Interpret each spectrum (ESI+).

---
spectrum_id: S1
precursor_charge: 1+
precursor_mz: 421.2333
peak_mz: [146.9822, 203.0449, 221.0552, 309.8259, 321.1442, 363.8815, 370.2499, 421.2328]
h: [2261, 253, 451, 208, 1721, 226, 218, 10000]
label: ["C2H5NaO4P+", "C6H13NaO4P+", "C6H15NaO5P+", null, "C12H27NaO6P+", null, null, "precursor"]
Interpretation: Ion C18H39NaO7P+, likely [M+Na]+ of C18H39O7P; structure open. (p = 0.99). Retention 4.9 min.
Structure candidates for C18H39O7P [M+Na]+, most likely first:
- 0.17 Tri(butoxyethyl)phosphate, CCCCOCCOP(=O)(OCCOCCCC)OCCOCCCC
- 0.83 not listed

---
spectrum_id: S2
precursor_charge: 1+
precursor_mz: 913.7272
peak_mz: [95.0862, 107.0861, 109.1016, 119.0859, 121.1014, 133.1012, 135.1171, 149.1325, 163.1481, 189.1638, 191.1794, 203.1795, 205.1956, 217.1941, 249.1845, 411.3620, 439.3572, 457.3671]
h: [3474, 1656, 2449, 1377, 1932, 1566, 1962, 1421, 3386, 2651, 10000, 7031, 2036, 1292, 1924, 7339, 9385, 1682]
label: ["C7H11+", "C8H11+", "C8H13+", "C9H11+", "C9H13+", "C10H13+", "C10H15+", "C11H17+", "C12H19+", "C14H21+", "C14H23+", "C15H23+", "C15H25+", null, "C16H25O2+", "C29H47O+", "C30H47O2+", "C30H49O3+"]
Interpretation: The ion is C60H97O6+. (p = 0.96). Retention 5.8 min.

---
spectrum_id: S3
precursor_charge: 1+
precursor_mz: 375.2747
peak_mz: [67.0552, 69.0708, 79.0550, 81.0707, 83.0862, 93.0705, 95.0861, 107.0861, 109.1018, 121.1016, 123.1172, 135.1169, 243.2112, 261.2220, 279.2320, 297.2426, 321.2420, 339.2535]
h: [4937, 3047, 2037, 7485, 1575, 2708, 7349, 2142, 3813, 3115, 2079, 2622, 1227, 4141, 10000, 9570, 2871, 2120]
label: ["C5H7+", "C5H9+", "C6H7+", "C6H9+", "C6H11+", "C7H9+", "C7H11+", "C8H11+", "C8H13+", "C9H13+", "C9H15+", "C10H15+", null, "C18H29O+", "C18H31O2+", "C18H33O3+", "C20H33O3+", "C20H35O4+"]
Interpretation: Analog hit: Nephromopsic acid | CCCCCCCCCCCCCC1OC(=O)C(C)C1C(=O)O | [M+CH3OH+H]+ | delta +15.9949 | +O. (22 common, 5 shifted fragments) Ion C20H39O6+, neutral C19H34O5. The scaffold is a hypothesis. Retention 3.6 min.

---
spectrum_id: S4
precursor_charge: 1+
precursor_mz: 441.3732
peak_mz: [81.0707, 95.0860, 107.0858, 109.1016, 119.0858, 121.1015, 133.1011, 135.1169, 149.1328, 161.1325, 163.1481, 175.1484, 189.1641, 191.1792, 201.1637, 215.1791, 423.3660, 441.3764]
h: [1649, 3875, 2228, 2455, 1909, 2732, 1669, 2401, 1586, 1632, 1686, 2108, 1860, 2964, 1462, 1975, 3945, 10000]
label: ["C6H9+", "C7H11+", "C8H11+", "C8H13+", "C9H11+", "C9H13+", "C10H13+", "C10H15+", "C11H17+", "C12H17+", "C12H19+", "C13H19+", "C14H21+", "C14H23+", "C15H21+", "C16H23+", null, "precursor"]
Interpretation: Level 2: 22-Hydoxy-2-hopen-1-one | C30H48O2 | [M+H]+ | CC(C)(O)C1CCC2(C)C1CCC1(C)C2CCC2C3(C)C(=O)C=CC(C)(C)C3CCC21C Ambiguous: Soyaspongenol C (CC1(C)C=CC2(C)CCC3(C)C(=CCC4C5(C)CCC(O)C(C)(CO)C5CCC43C)C2C1) fits too. Retention 5.4 min.

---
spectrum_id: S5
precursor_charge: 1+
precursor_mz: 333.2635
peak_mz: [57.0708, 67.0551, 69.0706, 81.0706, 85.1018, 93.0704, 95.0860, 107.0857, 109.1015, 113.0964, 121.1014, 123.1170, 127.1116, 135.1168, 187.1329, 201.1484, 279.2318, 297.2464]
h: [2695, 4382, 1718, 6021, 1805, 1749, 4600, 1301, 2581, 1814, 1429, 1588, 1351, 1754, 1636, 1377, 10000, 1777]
label: ["C4H9+", "C5H7+", "C5H9+", "C6H9+", "C6H13+", "C7H9+", "C7H11+", "C8H11+", "C8H13+", "C7H13O+", "C9H13+", "C9H15+", "C8H15O+", "C10H15+", "C10H19O3+", null, "C18H31O2+", null]
Interpretation: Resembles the [M+H]+ spectrum of FA 18:1;O2 (m/z 315.2530); the precursor differs by +H2O. 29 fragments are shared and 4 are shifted. That gives C18H37O5+. The scaffold is a hypothesis. Retention 3.5 min.

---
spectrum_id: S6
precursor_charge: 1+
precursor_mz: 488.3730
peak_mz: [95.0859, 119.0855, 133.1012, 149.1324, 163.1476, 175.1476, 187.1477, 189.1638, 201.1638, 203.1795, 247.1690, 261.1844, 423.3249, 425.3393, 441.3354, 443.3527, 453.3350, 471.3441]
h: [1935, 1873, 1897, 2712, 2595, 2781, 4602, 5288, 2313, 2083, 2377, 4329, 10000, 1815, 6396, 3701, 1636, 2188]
label: ["C7H11+", "C9H11+", "C10H13+", "C11H17+", "C12H19+", "C13H19+", "C14H19+", "C14H21+", "C15H21+", "C15H23+", "C16H23O2+", "C17H25O2+", "C29H43O2+", null, "C29H45O3+", "C29H47O3+", "C30H45O3+", null]
Interpretation: The ion is C30H50NO4+. (p = 1.00). Retention 5.0 min.

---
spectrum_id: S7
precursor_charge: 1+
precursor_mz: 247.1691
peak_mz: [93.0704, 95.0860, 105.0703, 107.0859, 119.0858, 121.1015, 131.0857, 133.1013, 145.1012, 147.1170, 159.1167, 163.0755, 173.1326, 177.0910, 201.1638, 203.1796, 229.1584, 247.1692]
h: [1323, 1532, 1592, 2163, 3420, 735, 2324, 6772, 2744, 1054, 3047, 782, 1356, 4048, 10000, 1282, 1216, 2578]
label: ["C7H9+", "C7H11+", "C8H9+", "C8H11+", "C9H11+", "C9H13+", "C10H11+", "C10H13+", "C11H13+", "C11H15+", "C12H15+", "C10H11O2+", "C13H17+", "C11H13O2+", "C15H21+", "C15H23+", "C16H21O+", "precursor"]
Interpretation: The ion is C16H23O2+. (p = 1.00). Retention 5.5 min.

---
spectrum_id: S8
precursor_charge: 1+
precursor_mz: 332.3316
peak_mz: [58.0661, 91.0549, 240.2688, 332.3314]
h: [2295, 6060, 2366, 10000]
label: ["C3H8N+", "C7H7+", "C16H34N+", "precursor"]
Interpretation: The ion is C23H42N+. Likely class: Benzene and substituted derivatives. (p = 1.00). Retention 4.8 min.

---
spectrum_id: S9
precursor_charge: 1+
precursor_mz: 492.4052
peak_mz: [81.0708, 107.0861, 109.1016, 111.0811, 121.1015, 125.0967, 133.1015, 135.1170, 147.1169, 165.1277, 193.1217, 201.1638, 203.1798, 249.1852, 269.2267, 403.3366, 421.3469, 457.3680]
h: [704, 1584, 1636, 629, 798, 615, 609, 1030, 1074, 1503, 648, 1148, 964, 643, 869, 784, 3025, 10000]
label: ["C6H9+", "C8H11+", "C8H13+", "C7H11O+", "C9H13+", "C8H13O+", "C10H13+", "C10H15+", "C11H15+", "C11H17O+", "C12H17O2+", "C15H21+", "C15H23+", "C16H25O2+", "C20H29+", "C30H43+", "C30H45O+", "C30H49O3+"]
Interpretation: Ion C30H54NO4+, likely [M+NH4]+ of C30H50O4; structure open. (p = 0.98). Retention 4.2 min.

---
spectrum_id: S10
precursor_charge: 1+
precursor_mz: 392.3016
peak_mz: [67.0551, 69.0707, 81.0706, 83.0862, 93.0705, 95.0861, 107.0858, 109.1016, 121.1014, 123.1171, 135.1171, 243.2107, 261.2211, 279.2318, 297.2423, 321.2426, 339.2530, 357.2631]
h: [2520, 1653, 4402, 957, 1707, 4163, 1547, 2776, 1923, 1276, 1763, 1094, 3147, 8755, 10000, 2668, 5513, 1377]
label: ["C5H7+", "C5H9+", "C6H9+", "C6H11+", "C7H9+", "C7H11+", "C8H11+", "C8H13+", "C9H13+", "C9H15+", "C10H15+", "C18H27+", "C18H29O+", "C18H31O2+", "C18H33O3+", "C20H33O3+", "C20H35O4+", "C20H37O5+"]
Interpretation: Ion C20H42NO6+, likely [M+NH4]+ of C20H38O6; structure open. (p = 0.98). Retention 3.6 min.

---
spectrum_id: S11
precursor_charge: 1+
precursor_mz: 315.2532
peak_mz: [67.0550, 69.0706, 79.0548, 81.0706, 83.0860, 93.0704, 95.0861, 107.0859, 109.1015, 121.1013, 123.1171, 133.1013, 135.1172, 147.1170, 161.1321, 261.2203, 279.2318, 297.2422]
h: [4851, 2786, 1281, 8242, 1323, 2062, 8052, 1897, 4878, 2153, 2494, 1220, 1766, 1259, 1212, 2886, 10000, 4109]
label: ["C5H7+", "C5H9+", "C6H7+", "C6H9+", "C6H11+", "C7H9+", "C7H11+", "C8H11+", "C8H13+", "C9H13+", "C9H15+", "C10H13+", "C10H15+", "C11H15+", "C12H17+", "C18H29O+", "C18H31O2+", "C18H33O3+"]
Interpretation: The ion is C18H35O4+. (p = 1.00). Retention 3.7 min.

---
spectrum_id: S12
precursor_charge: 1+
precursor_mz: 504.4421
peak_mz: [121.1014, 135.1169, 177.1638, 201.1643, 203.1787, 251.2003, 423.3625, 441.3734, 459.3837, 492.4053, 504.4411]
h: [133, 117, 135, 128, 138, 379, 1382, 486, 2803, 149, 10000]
label: ["C9H13+", "C10H15+", "C13H21+", "C15H21+", "C15H23+", "C16H27O2+", "C30H47O+", "C30H49O2+", "C30H51O3+", null, "precursor"]
Interpretation: The ion is C32H58NO3+. (p = 0.97). Retention 5.5 min.

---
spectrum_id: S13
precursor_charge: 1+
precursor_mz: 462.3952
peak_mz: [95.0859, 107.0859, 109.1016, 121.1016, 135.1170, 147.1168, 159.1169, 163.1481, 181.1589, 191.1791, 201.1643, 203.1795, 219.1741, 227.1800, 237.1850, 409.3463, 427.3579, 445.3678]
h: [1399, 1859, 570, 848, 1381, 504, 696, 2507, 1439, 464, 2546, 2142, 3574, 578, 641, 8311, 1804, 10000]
label: ["C7H11+", "C8H11+", "C8H13+", "C9H13+", "C10H15+", "C11H15+", "C12H15+", "C12H19+", "C12H21O+", "C14H23+", "C15H21+", "C15H23+", "C15H23O+", "C17H23+", "C15H25O2+", "C29H45O+", "C29H47O2+", "C29H49O3+"]
Interpretation: The ion is C29H52NO3+. (p = 0.99). Retention 5.3 min.

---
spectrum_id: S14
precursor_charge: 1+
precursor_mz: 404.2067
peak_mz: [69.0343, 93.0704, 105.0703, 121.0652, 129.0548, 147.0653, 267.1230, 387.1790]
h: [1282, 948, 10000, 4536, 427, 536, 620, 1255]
label: ["C4H5O+", "C7H9+", "C8H9+", "C8H9O+", "C6H9O3+", "C6H11O4+", "C14H19O5+", "C22H27O6+"]
Interpretation: Ion C22H30NO6+, likely [M+NH4]+ of C22H26O6; structure open. (p = 0.97). Retention 3.5 min.
Structure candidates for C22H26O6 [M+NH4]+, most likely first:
- 0.47 Cc1ccc(C2OC3COC(c4ccc(C)cc4)OC3C(C(O)CO)O2)cc1
- 0.09 Cc1ccc(C2OCC(C(O)C(O)C3COC(c4ccc(C)cc4)O3)O2)cc1
- 0.04 Cc1ccccc1C1OC2COC(c3ccccc3C)OC2C(C(O)CO)O1
- 0.03 Cc1ccc(C2OCC(C3OC(c4ccc(C)cc4)OC3C(O)CO)O2)cc1
- 0.37 not listed

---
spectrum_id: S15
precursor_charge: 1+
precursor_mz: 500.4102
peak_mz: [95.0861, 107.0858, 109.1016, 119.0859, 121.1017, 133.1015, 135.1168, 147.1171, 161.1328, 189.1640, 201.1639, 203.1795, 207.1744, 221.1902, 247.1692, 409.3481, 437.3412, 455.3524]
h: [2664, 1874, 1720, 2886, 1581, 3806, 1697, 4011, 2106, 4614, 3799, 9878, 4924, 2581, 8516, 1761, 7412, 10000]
label: ["C7H11+", "C8H11+", "C8H13+", "C9H11+", "C9H13+", "C10H13+", "C10H15+", "C11H15+", "C12H17+", "C14H21+", "C15H21+", "C15H23+", "C14H23O+", "C15H25O+", "C16H23O2+", "C29H45O+", "C30H45O2+", "C30H47O3+"]
Interpretation: The ion is C32H54NO3+. (p = 0.99). Retention 5.5 min.

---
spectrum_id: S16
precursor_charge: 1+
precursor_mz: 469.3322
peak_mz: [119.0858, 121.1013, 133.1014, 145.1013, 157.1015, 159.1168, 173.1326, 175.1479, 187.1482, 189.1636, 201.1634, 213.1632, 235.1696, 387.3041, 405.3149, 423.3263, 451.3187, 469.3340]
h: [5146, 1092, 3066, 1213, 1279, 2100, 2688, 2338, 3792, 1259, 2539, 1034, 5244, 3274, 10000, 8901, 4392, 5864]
label: ["C9H11+", "C9H13+", "C10H13+", "C11H13+", "C12H13+", "C12H15+", "C13H17+", "C13H19+", "C14H19+", "C14H21+", "C15H21+", "C16H21+", "C15H23O2+", "C29H39+", "C29H41O+", "C29H43O2+", null, "precursor"]
Interpretation: The ion is C30H45O4+. (p = 1.00). Retention 4.4 min.

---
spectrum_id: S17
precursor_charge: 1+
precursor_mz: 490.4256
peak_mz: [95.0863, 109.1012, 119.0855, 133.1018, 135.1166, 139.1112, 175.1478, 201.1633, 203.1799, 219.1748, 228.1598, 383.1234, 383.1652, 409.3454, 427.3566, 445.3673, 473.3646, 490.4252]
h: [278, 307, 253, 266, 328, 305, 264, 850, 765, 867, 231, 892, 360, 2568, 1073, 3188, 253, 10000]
label: ["C7H11+", "C8H13+", "C9H11+", "C10H13+", "C10H15+", "C9H15O+", "C13H19+", "C15H21+", "C15H23+", "C15H23O+", "C12H22NO3+", null, null, "C29H45O+", "C29H47O2+", "C29H49O3+", null, "precursor"]
Interpretation: The ion is C31H56NO3+. (p = 0.91). Retention 5.2 min.

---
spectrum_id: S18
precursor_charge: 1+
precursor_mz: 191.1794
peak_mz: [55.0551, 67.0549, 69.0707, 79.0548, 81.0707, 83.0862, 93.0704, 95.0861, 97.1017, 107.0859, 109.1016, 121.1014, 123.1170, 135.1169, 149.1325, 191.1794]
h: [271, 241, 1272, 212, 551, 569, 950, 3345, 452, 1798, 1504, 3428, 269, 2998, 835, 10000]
label: ["C4H7+", "C5H7+", "C5H9+", "C6H7+", "C6H9+", "C6H11+", "C7H9+", "C7H11+", "C7H13+", "C8H11+", "C8H13+", "C9H13+", "C9H15+", "C10H15+", "C11H17+", "precursor"]
Interpretation: The ion is C14H23+. (p = 1.00). Retention 5.8 min.

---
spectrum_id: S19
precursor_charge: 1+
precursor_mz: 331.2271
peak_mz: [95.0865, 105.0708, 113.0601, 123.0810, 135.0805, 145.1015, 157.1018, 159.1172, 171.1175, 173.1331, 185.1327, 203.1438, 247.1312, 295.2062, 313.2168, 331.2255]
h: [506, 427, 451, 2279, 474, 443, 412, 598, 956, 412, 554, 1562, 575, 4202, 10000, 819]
label: ["C7H11+", "C8H9+", null, "C8H11O+", "C9H11O+", "C11H13+", "C12H13+", "C12H15+", "C13H15+", "C13H17+", "C14H17+", "C14H19O+", null, "C21H27O+", "C21H29O2+", "precursor"]
Interpretation: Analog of 14 alpha-hydroxytestosterone (CC12CCC(=O)C=C1CCC1C2CCC2(C)C(O)CCC12O); mass difference +26.0157, +C2H2. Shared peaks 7, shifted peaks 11. Ion C21H31O3+, neutral C21H30O3. Treat the relationship as a lead only. Retention 3.6 min.

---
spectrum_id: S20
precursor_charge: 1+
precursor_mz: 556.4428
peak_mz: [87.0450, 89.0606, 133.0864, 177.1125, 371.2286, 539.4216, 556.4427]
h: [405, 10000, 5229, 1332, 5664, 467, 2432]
label: ["C4H7O2+", "C4H9O2+", "C6H13O3+", "C8H17O4+", "C16H35O9+", null, "precursor"]
Interpretation: Ion C28H62NO9+, likely [M+NH4]+ of C28H58O9; structure open. Likely class: Organooxygen compounds. (p = 0.98). Retention 5.5 min.
Structure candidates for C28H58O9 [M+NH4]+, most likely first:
- 0.54 Octaethylene glycol monododecyl ether, CCCCCCCCCCCCOCCOCCOCCOCCOCCOCCOCCOCCO
- 0.46 not listed

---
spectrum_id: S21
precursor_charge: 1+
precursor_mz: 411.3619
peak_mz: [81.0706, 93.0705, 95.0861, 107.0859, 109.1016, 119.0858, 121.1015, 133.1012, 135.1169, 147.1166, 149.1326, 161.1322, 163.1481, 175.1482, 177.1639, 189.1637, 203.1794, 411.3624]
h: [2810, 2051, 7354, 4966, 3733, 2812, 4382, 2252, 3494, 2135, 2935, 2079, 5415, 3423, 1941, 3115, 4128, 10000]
label: ["C6H9+", "C7H9+", "C7H11+", "C8H11+", "C8H13+", "C9H11+", "C9H13+", "C10H13+", "C10H15+", "C11H15+", "C11H17+", "C12H17+", "C12H19+", "C13H19+", "C13H21+", "C14H21+", "C15H23+", "precursor"]
Interpretation: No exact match. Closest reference: Katonic acid methyl ester, COC(=O)C1(C)CCC2(C)CCC3(C)C(=CCC4C5(C)CCC(O)C(C)(C)C5CCC43C)C2C1 ([M+H-H2O]+ 453.3727), shifted by -42.0106 (-C2H2O). 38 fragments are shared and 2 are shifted. That gives C29H47O+. Retention 5.8 min.

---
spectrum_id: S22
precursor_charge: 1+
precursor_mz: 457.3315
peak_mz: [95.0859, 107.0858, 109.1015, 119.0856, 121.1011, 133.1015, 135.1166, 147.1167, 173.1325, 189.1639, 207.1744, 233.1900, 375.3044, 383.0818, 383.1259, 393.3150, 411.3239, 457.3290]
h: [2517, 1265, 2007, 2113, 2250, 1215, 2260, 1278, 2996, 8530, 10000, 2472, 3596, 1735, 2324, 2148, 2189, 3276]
label: ["C7H11+", "C8H11+", "C8H13+", "C9H11+", "C9H13+", "C10H13+", "C10H15+", "C11H15+", "C13H17+", "C14H21+", "C14H23O+", "C16H25O+", "C28H39+", null, null, "C28H41O+", null, "precursor"]
Interpretation: The ion is C29H45O4+. (p = 1.00). Retention 4.6 min.

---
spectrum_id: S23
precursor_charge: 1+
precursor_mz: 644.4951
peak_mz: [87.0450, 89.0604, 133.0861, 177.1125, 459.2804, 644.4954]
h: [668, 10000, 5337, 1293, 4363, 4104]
label: ["C4H7O2+", "C4H9O2+", "C6H13O3+", "C8H17O4+", "C20H43O11+", "precursor"]
Interpretation: Ion C32H70NO11+, likely [M+NH4]+ of C32H66O11; structure open. Likely class: Organooxygen compounds. (p = 0.90). Retention 5.4 min.
Structure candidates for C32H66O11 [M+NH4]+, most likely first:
- 0.37 CCCCCCCCCCCCOCCOCCOCCOCCOCCOCCOCCOCCOCCOCCO
- 0.06 CC(C)CC(C)CC(CC(C)C)OCCOCCOCCOCCOCCOCCOCCOCCOCCOCCO
- 0.04 CCCCCCCCCCC(C)OCCOCCOCCOCCOCCOCCOCCOCCOCCOCCO (in silico)
- 0.53 not listed

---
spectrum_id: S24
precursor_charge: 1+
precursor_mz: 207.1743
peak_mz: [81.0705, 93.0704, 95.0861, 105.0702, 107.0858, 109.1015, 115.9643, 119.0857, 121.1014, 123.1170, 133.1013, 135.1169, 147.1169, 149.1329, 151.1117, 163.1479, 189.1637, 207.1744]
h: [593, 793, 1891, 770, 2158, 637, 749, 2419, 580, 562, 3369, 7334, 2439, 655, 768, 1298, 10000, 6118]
label: ["C6H9+", "C7H9+", "C7H11+", "C8H9+", "C8H11+", "C8H13+", null, "C9H11+", "C9H13+", "C9H15+", "C10H13+", "C10H15+", "C11H15+", "C11H17+", "C10H15O+", "C12H19+", "C14H21+", "precursor"]
Interpretation: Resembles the [M+H-2H2O]+ spectrum of 12-Hydroxy lauric acid (O=C(O)CCCCCCCCCCCO, m/z 181.1587); the precursor differs by +C2H2. (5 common, 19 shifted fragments) That gives C14H23O+. Likely change: C2H2 more (two carbons and a double bond). The link is tentative. Retention 5.5 min.

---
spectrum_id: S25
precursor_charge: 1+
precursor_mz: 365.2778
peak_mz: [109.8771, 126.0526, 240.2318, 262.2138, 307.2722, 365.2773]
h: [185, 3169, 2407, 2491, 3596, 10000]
label: [null, "C4H9NNaO2+", "C15H30NO+", "C15H29NNaO+", "C17H36N2NaO+", "precursor"]
Interpretation: Lauramidopropyl betaine, CCCCCCCCCCCC(=O)NCCC[N+](C)(C)CC(=O)[O-] or a close isomer (C19H38N2O3, [M+Na]+). (p = 0.94). Retention 3.5 min.
Structure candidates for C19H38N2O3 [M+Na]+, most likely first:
- 0.94 Lauramidopropyl betaine, CCCCCCCCCCCC(=O)NCCC[N+](C)(C)CC(=O)[O-]
- 0.06 not listed

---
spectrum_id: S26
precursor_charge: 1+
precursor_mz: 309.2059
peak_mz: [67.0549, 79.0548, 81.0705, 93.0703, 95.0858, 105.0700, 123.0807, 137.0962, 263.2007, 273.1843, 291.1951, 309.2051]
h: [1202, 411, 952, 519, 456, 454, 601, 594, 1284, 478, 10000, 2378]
label: ["C5H7+", "C6H7+", "C6H9+", "C7H9+", "C7H11+", "C8H9+", "C8H11O+", "C9H13O+", "C17H27O2+", "C18H25O2+", "C18H27O3+", "precursor"]
Interpretation: The ion is C18H29O4+. (p = 0.99). Retention 3.9 min.

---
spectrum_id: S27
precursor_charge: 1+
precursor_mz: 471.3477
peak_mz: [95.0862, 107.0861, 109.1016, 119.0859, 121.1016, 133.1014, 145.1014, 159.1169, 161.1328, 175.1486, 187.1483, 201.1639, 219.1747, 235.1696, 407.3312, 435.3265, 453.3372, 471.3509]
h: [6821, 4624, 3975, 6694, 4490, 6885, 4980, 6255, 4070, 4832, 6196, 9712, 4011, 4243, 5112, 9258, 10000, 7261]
label: ["C7H11+", "C8H11+", "C8H13+", "C9H11+", "C9H13+", "C10H13+", "C11H13+", "C12H15+", "C12H17+", "C13H19+", "C14H19+", "C15H21+", "C15H23O+", "C15H23O2+", "C29H43O+", "C30H43O2+", "C30H45O3+", "precursor"]
Interpretation: Ion C30H47O4+, likely [M+H]+ of C30H46O4; structure open. (p = 0.73). Retention 4.1 min.

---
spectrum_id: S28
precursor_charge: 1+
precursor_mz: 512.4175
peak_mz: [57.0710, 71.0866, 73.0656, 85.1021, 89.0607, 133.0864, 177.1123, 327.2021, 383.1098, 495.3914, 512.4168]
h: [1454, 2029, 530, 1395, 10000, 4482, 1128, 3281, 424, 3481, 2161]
label: [null, "C5H11+", "C4H9O+", "C6H13+", "C4H9O2+", "C6H13O3+", "C8H17O4+", "C14H31O8+", null, "C26H55O8+", "precursor"]
Interpretation: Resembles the [M+NH4]+ spectrum of Polidocanol (CCCCCCCCCCCCOCCOCCOCCOCCOCCOCCOCCOCCOCCO, m/z 600.4681); the precursor differs by -C4H8O2. 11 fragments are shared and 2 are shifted. So [M+NH4]+ of C26H54O8. The formula is firmer than the structure. Retention 5.6 min.

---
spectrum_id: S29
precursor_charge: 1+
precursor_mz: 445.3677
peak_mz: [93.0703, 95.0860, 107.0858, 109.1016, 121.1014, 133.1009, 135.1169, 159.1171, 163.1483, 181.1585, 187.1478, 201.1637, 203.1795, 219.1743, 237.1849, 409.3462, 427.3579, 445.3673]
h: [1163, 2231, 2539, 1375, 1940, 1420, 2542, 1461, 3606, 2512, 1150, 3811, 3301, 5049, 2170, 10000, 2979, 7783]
label: ["C7H9+", "C7H11+", "C8H11+", "C8H13+", "C9H13+", "C10H13+", "C10H15+", "C12H15+", "C12H19+", null, "C14H19+", "C15H21+", "C15H23+", "C15H23O+", "C15H25O2+", "C29H45O+", "C29H47O2+", "precursor"]
Interpretation: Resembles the [M+H-H2O]+ spectrum of Panaxadiol (CC1(C)CCCC(C)(C2CCC3(C)C2C(O)CC2C4(C)CCC(O)C(C)(C)C4CCC23C)O1, m/z 443.3884); the precursor differs by +O -CH2. 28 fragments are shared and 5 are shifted. Ion formula C29H49O3+. The link is tentative. Retention 5.2 min.

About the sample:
Species: Geissospermum laeve
Instrument: Q Exactive
Study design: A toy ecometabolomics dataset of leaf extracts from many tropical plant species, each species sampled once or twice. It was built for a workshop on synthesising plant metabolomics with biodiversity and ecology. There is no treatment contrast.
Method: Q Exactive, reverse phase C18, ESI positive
Extract: ethyl acetate (100%)
Material: leaves
Data set: sdiv ecometabolomics toydataset
Repository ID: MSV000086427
